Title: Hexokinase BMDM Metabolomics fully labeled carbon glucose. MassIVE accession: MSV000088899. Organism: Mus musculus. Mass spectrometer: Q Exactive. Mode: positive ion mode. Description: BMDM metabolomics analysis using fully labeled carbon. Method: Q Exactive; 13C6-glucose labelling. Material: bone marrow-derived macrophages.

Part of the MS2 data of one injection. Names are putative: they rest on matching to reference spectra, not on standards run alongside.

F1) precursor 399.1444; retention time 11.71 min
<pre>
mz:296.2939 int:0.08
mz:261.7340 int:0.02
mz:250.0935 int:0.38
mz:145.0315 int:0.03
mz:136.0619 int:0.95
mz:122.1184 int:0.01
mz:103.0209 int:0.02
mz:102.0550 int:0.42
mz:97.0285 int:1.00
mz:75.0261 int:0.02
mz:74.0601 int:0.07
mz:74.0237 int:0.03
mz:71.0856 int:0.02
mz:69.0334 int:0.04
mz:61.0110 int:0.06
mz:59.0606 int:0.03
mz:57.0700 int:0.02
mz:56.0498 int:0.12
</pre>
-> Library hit: S-adenosyl-L-methionine; C15H22N6O5S; [M+H]+; C[S+](CCC(N)C(=O)[O-])CC1OC(n2cnc3c(N)ncnc32)C(O)C1O.
Annotated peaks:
- 56.0498 C3H6N+
- 61.0110 C2H5S+
- 69.0334 C4H5O+
- 74.0237 C2H4NO2+
- 74.0601 C3H8NO+
- 75.0261 C3H7S+
- 97.0285 C5H5O2+
- 102.0550 C4H8NO2+
- 103.0209 C4H7OS+
- 136.0619 C5H6N5+ protonated adenine
- 145.0315 C6H9O2S+
- 250.0935 C10H12N5O3+ from *CC1OC(n2cnc3c(N)ncnc32)C(O)C1O

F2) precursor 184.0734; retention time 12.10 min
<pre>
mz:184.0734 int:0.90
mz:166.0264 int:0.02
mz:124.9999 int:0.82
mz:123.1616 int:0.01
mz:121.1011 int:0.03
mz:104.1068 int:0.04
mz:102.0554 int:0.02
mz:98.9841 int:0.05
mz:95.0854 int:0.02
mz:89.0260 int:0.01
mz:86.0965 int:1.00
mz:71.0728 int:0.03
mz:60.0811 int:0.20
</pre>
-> Composition C5H15NO4P+; not identified further.
Annotated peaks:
- 60.0811 C3H10N+
- 86.0965 C5H12N+ (H3PO4 lost)
- 98.9841 H4O4P+ (C5H11N lost)
- 104.1068 C5H14NO+ (HPO3 lost)
- 124.9999 C2H6O4P+ (C3H9N lost)
- 184.0734 C5H15NO4P+ (precursor)

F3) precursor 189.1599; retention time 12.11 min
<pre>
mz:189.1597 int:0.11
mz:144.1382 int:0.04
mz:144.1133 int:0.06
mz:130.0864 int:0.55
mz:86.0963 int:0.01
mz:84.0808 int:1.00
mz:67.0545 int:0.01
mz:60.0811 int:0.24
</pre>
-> Composition C9H21N2O2+; not identified further. Class: Carboxylic acids and derivatives.
Annotated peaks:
- 60.0811 C3H10N+
- 84.0808 C5H10N+
- 130.0864 C6H12NO2+ (C3H9N lost)
- 189.1597 C9H21N2O2+ (precursor)

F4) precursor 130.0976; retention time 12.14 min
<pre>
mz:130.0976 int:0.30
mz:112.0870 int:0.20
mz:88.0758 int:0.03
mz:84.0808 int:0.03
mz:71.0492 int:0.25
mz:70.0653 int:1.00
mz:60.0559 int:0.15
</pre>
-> Composition C5H12N3O+; not identified further. May be an in-source fragment.
Annotated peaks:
- 70.0653 C4H8N+ (CH4N2O lost)
- 71.0492 C4H7O+ (CH5N3 lost)
- 112.0870 C5H10N3+ (H2O lost)
- 130.0976 C5H12N3O+ (precursor)

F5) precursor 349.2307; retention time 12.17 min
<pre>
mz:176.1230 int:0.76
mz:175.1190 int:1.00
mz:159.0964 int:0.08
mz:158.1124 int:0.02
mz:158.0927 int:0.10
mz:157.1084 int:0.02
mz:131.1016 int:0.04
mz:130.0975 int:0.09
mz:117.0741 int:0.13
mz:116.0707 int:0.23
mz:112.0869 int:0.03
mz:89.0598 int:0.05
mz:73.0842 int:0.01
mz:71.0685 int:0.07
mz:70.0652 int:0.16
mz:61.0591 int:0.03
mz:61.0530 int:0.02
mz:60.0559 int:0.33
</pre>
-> Composition C12H29N8O4+; not identified further.
Annotated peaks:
- 70.0652 C4H8N+
- 89.0598 C4H9O2+
- 116.0707 C5H10NO2+
- 130.0975 C5H12N3O+
- 158.0927 C6H12N3O2+
- 175.1190 C6H15N4O2+

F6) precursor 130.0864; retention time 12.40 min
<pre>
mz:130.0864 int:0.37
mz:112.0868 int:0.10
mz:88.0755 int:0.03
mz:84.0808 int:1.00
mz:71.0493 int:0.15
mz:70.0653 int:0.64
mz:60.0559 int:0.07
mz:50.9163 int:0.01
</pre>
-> Ion C6H12NO2+, likely [M+H]+ of C6H11NO2; structure open.
Annotated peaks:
- 70.0653 C4H8N+ (C2H4O2 lost)
- 71.0493 C4H7O+ (C2H5NO lost)
- 84.0808 C5H10N+ (CH2O2 lost)
- 130.0864 C6H12NO2+ (precursor)

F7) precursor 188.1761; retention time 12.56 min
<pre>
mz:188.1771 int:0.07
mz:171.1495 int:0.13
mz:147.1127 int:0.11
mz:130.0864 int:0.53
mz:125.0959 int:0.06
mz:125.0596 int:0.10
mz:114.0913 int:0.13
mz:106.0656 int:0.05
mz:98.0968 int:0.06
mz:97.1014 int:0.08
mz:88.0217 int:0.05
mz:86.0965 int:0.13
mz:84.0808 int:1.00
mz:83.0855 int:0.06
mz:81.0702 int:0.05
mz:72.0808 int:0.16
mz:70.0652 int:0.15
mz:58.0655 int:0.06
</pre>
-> Composition C9H22N3O+; not identified further.
Annotated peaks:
- 58.0655 C3H8N+
- 70.0652 C4H8N+
- 72.0808 C4H10N+
- 81.0702 C6H9+
- 83.0855 C6H11+
- 84.0808 C5H10N+
- 86.0965 C5H12N+
- 97.1014 C7H13+ (C2H9N3O lost)
- 98.0968 C6H12N+ (C3H10N2O lost)
- 114.0913 C6H12NO+ (C3H10N2 lost)
- 171.1495 C9H19N2O+ (NH3 lost)
- 188.1771 C9H22N3O+ (precursor)

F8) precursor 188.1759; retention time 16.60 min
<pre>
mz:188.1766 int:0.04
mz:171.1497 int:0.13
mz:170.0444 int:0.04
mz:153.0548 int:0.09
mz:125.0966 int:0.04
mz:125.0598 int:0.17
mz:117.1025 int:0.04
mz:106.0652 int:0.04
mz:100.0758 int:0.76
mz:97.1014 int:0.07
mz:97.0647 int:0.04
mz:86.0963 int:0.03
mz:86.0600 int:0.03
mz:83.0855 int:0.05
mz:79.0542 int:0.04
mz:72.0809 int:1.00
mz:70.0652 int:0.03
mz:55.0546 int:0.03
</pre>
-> [M+H]+ of C9H21N3O. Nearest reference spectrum N1-Acetylspermidine, CC(=O)NCCCNCCCCN; the fit is partial, so an isomer is as likely. (Carboximidic acids and derivatives).
Annotated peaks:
- 70.0652 C4H8N+
- 72.0809 C4H10N+
- 86.0963 C5H12N+
- 100.0758 C5H10NO+ (C4H12N2 lost)
- 117.1025 C5H13N2O+ (C4H9N lost)
- 171.1497 C9H19N2O+ (NH3 lost)
- 188.1766 C9H22N3O+ (precursor)

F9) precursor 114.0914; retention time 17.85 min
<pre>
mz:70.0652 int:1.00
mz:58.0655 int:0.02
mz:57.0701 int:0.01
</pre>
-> Ion C6H12NO+, likely [M+H]+ of C6H11NO; structure open.
Chance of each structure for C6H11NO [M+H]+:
- 26% 2,4,5-trimethyl-2,5-dihydro-1,3-oxazole, CC1=NC(C)OC1C
- 74% something else
Annotated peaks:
- 70.0652 C4H8N+ (C2H4O lost)
